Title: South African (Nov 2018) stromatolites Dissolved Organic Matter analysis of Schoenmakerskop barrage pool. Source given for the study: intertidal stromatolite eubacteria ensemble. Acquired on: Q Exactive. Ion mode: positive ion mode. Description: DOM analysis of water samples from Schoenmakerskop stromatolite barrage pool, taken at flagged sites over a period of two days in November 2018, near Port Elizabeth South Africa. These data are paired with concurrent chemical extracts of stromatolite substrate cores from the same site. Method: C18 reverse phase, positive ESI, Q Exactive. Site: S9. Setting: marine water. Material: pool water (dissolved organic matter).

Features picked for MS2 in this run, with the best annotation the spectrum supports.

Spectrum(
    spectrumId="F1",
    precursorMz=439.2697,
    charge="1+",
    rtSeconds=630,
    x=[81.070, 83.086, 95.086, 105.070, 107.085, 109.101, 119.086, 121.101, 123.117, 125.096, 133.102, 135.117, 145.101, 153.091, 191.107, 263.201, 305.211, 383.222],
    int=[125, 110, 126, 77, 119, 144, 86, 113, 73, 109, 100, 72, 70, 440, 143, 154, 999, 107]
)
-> Composition C24H39O7+; not identified further. Confidence 0.95.
Fragment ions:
- 81.070: C6H9+
- 83.086: C6H11+
- 95.086: C7H11+
- 105.070: C8H9+
- 107.085: C8H11+
- 109.101: C8H13+
- 119.086: C9H11+
- 121.101: C9H13+
- 123.117: C9H15+
- 125.096: C8H13O+
- 133.102: C10H13+
- 135.117: C10H15+
- 145.101: C11H13+
- 153.091: C9H13O2+
- 191.107: C12H15O2+
- 263.201: C17H27O2+
- 305.211: C19H29O3+

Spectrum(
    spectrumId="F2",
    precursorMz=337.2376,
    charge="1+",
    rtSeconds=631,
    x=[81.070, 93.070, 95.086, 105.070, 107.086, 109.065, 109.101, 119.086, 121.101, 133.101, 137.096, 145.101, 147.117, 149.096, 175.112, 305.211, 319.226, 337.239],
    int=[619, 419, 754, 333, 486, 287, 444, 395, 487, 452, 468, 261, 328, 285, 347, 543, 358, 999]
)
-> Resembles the [M+H-H2O]+ spectrum of FA 18:3;O2 (m/z 293.2111); the precursor differs by +C2H4O. Ion formula C20H33O4+. The formula is firmer than the structure.
Fragment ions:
- 81.070: C6H9+
- 93.070: C7H9+
- 95.086: C7H11+
- 105.070: C8H9+
- 107.086: C8H11+
- 109.065: C7H9O+
- 109.101: C8H13+
- 119.086: C9H11+
- 121.101: C9H13+
- 133.101: C10H13+
- 137.096: C9H13O+
- 145.101: C11H13+
- 147.117: C11H15+
- 149.096: C10H13O+
- 175.112: C12H15O+
- 319.226: C20H31O3+ loss of H2O
- 337.239: C20H33O4+ precursor

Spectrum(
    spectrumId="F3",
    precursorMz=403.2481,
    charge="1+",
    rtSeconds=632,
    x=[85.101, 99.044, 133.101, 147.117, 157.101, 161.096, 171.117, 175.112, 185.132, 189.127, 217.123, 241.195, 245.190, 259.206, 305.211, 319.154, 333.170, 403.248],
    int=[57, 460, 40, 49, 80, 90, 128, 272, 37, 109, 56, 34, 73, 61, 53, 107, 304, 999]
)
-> Composition C24H35O5+; not identified further. Confidence 1.00.
Fragment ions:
- 85.101: C6H13+
- 99.044: C5H7O2+
- 133.101: C10H13+
- 147.117: C11H15+
- 157.101: C12H13+
- 161.096: C11H13O+
- 171.117: C13H15+
- 175.112: C12H15O+
- 185.132: C14H17+
- 189.127: C13H17O+
- 217.123: C14H17O2+
- 241.195: C18H25+
- 245.190: C17H25O+
- 259.206: C18H27O+
- 305.211: C19H29O3+ loss of C5H6O2
- 319.154: C18H23O5+ loss of C6H12
- 333.170: C19H25O5+ loss of C5H10
- 403.248: C24H35O5+ precursor

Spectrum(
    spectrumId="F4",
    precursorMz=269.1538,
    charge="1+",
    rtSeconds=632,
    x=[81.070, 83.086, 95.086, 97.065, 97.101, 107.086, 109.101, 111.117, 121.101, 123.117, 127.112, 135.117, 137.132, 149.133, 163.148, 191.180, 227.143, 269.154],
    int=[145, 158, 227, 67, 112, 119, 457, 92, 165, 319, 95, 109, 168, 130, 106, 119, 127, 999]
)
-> Composition C18H21O2+; not identified further. Confidence 0.99.
Fragment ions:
- 81.070: C6H9+
- 83.086: C6H11+
- 95.086: C7H11+
- 97.065: C6H9O+
- 97.101: C7H13+
- 107.086: C8H11+
- 109.101: C8H13+
- 111.117: C8H15+
- 121.101: C9H13+
- 123.117: C9H15+
- 127.112: C8H15O+
- 135.117: C10H15+
- 137.132: C10H17+
- 149.133: C11H17+
- 227.143: C16H19O+ loss of C2H2O
- 269.154: C18H21O2+ precursor

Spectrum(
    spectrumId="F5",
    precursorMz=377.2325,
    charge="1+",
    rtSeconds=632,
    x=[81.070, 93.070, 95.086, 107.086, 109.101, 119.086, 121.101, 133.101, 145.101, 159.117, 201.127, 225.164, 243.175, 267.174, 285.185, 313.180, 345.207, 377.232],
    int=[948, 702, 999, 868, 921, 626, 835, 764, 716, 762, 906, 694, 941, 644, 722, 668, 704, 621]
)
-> Composition C22H33O5+; not identified further. Confidence 1.00.
Fragment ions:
- 81.070: C6H9+
- 93.070: C7H9+
- 95.086: C7H11+
- 107.086: C8H11+
- 109.101: C8H13+
- 119.086: C9H11+
- 121.101: C9H13+
- 133.101: C10H13+
- 145.101: C11H13+
- 159.117: C12H15+
- 201.127: C14H17O+
- 225.164: C17H21+
- 243.175: C17H23O+
- 267.174: C19H23O+
- 285.185: C19H25O2+ loss of C3H8O3
- 313.180: C20H25O3+ loss of C2H8O2
- 345.207: C21H29O4+ loss of CH4O
- 377.232: C22H33O5+ precursor

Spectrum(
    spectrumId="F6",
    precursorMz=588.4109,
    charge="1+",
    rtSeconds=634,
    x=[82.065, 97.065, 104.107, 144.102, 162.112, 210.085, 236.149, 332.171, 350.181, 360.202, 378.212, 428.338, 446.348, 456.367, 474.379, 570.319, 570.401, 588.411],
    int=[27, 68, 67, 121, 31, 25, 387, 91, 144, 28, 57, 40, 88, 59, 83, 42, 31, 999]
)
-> Tentative composition C31H58NO9+. Confidence 0.84.
Fragment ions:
- 82.065: C5H8N+
- 97.065: C6H9O+
- 104.107: C5H14NO+
- 144.102: C7H14NO2+
- 162.112: C7H16NO3+
- 236.149: C10H22NO5+
- 332.171: C15H26NO7+
- 350.181: C15H28NO8+
- 360.202: C17H30NO7+
- 378.212: C17H32NO8+
- 428.338: C24H46NO5+
- 446.348: C24H48NO6+
- 456.367: C26H50NO5+
- 474.379: C26H52NO6+
- 570.401: C31H56NO8+ loss of H2O
- 588.411: C31H58NO9+ precursor

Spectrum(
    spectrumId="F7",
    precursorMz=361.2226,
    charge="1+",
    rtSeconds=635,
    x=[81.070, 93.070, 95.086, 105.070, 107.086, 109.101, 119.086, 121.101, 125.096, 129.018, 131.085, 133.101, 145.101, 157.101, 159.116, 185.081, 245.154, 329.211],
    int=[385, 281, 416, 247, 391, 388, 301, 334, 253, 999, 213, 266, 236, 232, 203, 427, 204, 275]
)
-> Likely formula C18H32O7 ([M+H]+, ion C18H33O7+). Confidence 0.93.
Fragment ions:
- 81.070: C6H9+
- 93.070: C7H9+
- 95.086: C7H11+
- 105.070: C8H9+
- 107.086: C8H11+
- 109.101: C8H13+
- 119.086: C9H11+
- 121.101: C9H13+
- 125.096: C8H13O+
- 129.018: C5H5O4+
- 131.085: C10H11+
- 133.101: C10H13+
- 145.101: C11H13+
- 157.101: C12H13+
- 159.116: C12H15+
- 185.081: C9H13O4+
- 245.154: C16H21O2+

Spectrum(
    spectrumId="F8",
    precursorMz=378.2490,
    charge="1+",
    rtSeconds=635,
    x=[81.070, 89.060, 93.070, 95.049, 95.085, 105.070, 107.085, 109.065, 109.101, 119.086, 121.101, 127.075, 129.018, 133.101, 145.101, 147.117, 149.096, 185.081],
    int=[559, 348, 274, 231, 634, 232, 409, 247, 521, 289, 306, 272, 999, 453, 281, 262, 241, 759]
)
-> Composition C18H36NO7+; not identified further. Another ion of the same compound would help confirm this. Confidence 0.92.
Fragment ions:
- 81.070: C6H9+
- 89.060: C4H9O2+
- 93.070: C7H9+
- 95.049: C6H7O+
- 95.085: C7H11+
- 105.070: C8H9+
- 107.085: C8H11+
- 109.065: C7H9O+
- 109.101: C8H13+
- 119.086: C9H11+
- 121.101: C9H13+
- 127.075: C7H11O2+
- 129.018: C5H5O4+
- 133.101: C10H13+
- 145.101: C11H13+
- 147.117: C11H15+
- 149.096: C10H13O+
- 185.081: C9H13O4+

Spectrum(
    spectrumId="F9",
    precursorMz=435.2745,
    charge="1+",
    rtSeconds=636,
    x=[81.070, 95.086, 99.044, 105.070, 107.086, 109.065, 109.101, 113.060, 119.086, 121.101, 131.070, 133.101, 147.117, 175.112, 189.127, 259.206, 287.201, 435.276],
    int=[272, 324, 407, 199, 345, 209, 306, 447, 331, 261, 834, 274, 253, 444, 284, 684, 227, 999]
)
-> Tentative composition C25H39O6+. Confidence 0.80.
Fragment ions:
- 81.070: C6H9+
- 95.086: C7H11+
- 99.044: C5H7O2+
- 105.070: C8H9+
- 107.086: C8H11+
- 109.065: C7H9O+
- 109.101: C8H13+
- 113.060: C6H9O2+
- 119.086: C9H11+
- 121.101: C9H13+
- 131.070: C6H11O3+
- 133.101: C10H13+
- 147.117: C11H15+
- 175.112: C12H15O+
- 189.127: C13H17O+
- 259.206: C18H27O+
- 287.201: C19H27O2+
- 435.276: C25H39O6+ precursor

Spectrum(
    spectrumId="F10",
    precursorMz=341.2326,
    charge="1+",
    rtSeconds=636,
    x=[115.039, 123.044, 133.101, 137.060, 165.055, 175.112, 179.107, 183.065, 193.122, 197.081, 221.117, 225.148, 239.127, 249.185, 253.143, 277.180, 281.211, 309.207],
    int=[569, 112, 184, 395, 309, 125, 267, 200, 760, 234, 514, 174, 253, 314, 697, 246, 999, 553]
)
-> Likely formula C19H32O5 ([M+H]+, ion C19H33O5+). Confidence 0.90.
Fragment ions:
- 115.039: C5H7O3+
- 123.044: C7H7O2+
- 133.101: C10H13+
- 137.060: C8H9O2+
- 165.055: C9H9O3+
- 175.112: C12H15O+
- 179.107: C11H15O2+
- 183.065: C9H11O4+
- 193.122: C12H17O2+
- 197.081: C10H13O4+
- 225.148: C13H21O3+
- 239.127: C13H19O4+
- 249.185: C16H25O2+ loss of C3H8O3
- 253.143: C14H21O4+ loss of C5H12O
- 277.180: C17H25O3+ loss of C2H8O2
- 281.211: C17H29O3+ loss of C2H4O2
- 309.207: C18H29O4+ loss of CH4O

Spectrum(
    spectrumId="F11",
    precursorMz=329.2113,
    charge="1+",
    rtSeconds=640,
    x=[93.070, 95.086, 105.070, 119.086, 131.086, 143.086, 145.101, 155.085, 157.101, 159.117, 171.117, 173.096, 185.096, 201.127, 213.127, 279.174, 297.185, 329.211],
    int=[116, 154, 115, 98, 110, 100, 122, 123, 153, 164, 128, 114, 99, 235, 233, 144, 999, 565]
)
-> Composition C21H29O3+; not identified further. Confidence 1.00.
Fragment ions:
- 93.070: C7H9+
- 95.086: C7H11+
- 105.070: C8H9+
- 119.086: C9H11+
- 131.086: C10H11+
- 143.086: C11H11+
- 145.101: C11H13+
- 155.085: C12H11+
- 157.101: C12H13+
- 159.117: C12H15+
- 171.117: C13H15+
- 173.096: C12H13O+
- 185.096: C13H13O+
- 201.127: C14H17O+
- 213.127: C15H17O+
- 279.174: C20H23O+ loss of CH6O2
- 297.185: C20H25O2+ loss of CH4O
- 329.211: C21H29O3+ precursor

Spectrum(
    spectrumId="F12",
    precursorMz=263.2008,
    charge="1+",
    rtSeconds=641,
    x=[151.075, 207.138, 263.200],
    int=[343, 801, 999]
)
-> Composition C17H27O2+; not identified further. Confidence 0.98.
Fragment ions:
- 151.075: C9H11O2+
- 207.138: C13H19O2+ loss of C4H8
- 263.200: C17H27O2+ precursor

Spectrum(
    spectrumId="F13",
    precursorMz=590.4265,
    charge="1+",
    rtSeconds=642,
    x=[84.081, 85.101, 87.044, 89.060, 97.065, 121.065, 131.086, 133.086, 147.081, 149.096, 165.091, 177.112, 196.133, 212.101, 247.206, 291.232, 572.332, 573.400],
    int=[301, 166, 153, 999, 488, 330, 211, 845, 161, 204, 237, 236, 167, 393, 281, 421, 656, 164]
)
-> Composition C31H60NO9+; not identified further. Confidence 0.99.
Fragment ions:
- 85.101: C6H13+
- 87.044: C4H7O2+
- 97.065: C6H9O+
- 121.065: C8H9O+
- 131.086: C10H11+
- 147.081: C10H11O+
- 149.096: C10H13O+
- 165.091: C10H13O2+
- 196.133: C11H18NO2+
- 247.206: C17H27O+
- 291.232: C19H31O2+
- 573.400: C31H57O9+ loss of NH3

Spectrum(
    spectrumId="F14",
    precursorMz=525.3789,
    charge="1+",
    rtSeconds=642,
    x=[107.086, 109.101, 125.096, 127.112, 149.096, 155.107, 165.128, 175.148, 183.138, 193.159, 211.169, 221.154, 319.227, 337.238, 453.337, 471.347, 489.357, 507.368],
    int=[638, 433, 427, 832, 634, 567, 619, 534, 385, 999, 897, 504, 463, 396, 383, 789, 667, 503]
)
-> Likely formula C30H52O7 ([M+H]+, ion C30H53O7+). Likely class: Prenol lipids. Confidence 0.85.
Fragment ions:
- 107.086: C8H11+
- 109.101: C8H13+
- 125.096: C8H13O+
- 127.112: C8H15O+
- 149.096: C10H13O+
- 155.107: C9H15O2+
- 165.128: C11H17O+
- 175.148: C13H19+
- 183.138: C11H19O2+
- 193.159: C13H21O+
- 211.169: C13H23O2+
- 221.154: C14H21O2+
- 319.227: C20H31O3+
- 337.238: C20H33O4+
- 453.337: C30H45O3+ loss of H8O4
- 471.347: C30H47O4+ loss of 3 H2O
- 489.357: C30H49O5+ loss of 2 H2O
- 507.368: C30H51O6+ loss of H2O

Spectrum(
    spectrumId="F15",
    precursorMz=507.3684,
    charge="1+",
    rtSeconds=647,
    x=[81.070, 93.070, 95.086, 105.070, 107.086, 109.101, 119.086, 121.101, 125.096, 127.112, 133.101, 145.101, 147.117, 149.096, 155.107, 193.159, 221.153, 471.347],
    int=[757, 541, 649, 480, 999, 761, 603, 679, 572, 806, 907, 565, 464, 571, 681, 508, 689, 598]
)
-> Composition C30H51O6+; not identified further. Likely class: Prenol lipids. Confidence 0.93.
Fragment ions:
- 81.070: C6H9+
- 93.070: C7H9+
- 95.086: C7H11+
- 105.070: C8H9+
- 107.086: C8H11+
- 109.101: C8H13+
- 119.086: C9H11+
- 121.101: C9H13+
- 125.096: C8H13O+
- 127.112: C8H15O+
- 133.101: C10H13+
- 145.101: C11H13+
- 147.117: C11H15+
- 149.096: C10H13O+
- 155.107: C9H15O2+
- 193.159: C13H21O+
- 221.153: C14H21O2+
- 471.347: C30H47O4+ loss of 2 H2O

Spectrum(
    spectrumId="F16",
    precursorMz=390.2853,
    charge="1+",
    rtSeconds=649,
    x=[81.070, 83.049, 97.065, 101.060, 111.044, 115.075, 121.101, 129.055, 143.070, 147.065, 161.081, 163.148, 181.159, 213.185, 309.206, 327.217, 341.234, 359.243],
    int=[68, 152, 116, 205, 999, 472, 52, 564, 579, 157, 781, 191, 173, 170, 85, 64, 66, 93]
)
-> Likely formula C20H36O6 ([M+NH4]+, ion C20H40NO6+). Likely class: Fatty Acyls. Confidence 1.00.
Fragment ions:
- 81.070: C6H9+
- 83.049: C5H7O+
- 97.065: C6H9O+
- 101.060: C5H9O2+
- 111.044: C6H7O2+
- 115.075: C6H11O2+
- 121.101: C9H13+
- 129.055: C6H9O3+
- 143.070: C7H11O3+
- 147.065: C6H11O4+
- 161.081: C7H13O4+
- 163.148: C12H19+
- 181.159: C12H21O+
- 213.185: C13H25O2+
- 309.206: C18H29O4+ loss of C2H11NO2
- 327.217: C18H31O5+ loss of C2H9NO
- 359.243: C19H35O6+ loss of CH5N

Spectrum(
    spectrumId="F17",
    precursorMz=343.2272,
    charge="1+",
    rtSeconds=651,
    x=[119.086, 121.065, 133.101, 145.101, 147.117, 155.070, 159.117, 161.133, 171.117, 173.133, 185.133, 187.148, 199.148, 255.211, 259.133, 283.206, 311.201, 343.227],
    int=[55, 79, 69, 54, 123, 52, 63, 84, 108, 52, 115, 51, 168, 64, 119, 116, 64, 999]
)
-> Composition C22H31O3+; not identified further. Confidence 1.00.
Fragment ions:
- 119.086: C9H11+
- 121.065: C8H9O+
- 133.101: C10H13+
- 145.101: C11H13+
- 147.117: C11H15+
- 155.070: C8H11O3+
- 159.117: C12H15+
- 161.133: C12H17+
- 171.117: C13H15+
- 173.133: C13H17+
- 185.133: C14H17+
- 187.148: C14H19+
- 199.148: C15H19+
- 255.211: C19H27+ loss of C3H4O3
- 259.133: C16H19O3+ loss of C6H12
- 283.206: C20H27O+ loss of C2H4O2
- 311.201: C21H27O2+ loss of CH4O
- 343.227: C22H31O3+ precursor

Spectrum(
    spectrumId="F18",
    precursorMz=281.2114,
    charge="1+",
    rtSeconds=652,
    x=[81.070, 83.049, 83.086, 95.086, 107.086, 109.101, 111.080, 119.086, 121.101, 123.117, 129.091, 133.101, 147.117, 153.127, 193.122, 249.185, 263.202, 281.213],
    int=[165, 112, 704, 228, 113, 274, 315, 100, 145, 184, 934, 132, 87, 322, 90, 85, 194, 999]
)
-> No annotation.

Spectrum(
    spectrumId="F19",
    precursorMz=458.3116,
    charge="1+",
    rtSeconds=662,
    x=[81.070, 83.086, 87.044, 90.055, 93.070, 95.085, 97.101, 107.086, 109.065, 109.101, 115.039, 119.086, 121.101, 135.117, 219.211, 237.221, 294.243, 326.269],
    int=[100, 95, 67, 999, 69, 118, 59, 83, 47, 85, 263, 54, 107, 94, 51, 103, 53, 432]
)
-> Composition C24H44NO7+; not identified further. Confidence 0.91.
Fragment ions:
- 81.070: C6H9+
- 83.086: C6H11+
- 87.044: C4H7O2+
- 90.055: C3H8NO2+
- 93.070: C7H9+
- 95.085: C7H11+
- 97.101: C7H13+
- 107.086: C8H11+
- 109.065: C7H9O+
- 109.101: C8H13+
- 115.039: C5H7O3+
- 119.086: C9H11+
- 121.101: C9H13+
- 135.117: C10H15+
- 219.211: C16H27+
- 237.221: C16H29O+
- 294.243: C18H32NO2+
- 326.269: C19H36NO3+

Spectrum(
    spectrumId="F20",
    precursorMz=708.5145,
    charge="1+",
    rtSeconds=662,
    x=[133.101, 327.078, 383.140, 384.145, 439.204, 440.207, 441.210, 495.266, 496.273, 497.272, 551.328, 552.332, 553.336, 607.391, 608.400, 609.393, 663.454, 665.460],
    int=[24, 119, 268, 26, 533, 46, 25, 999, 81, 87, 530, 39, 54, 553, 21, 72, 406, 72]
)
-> No confident match or formula.
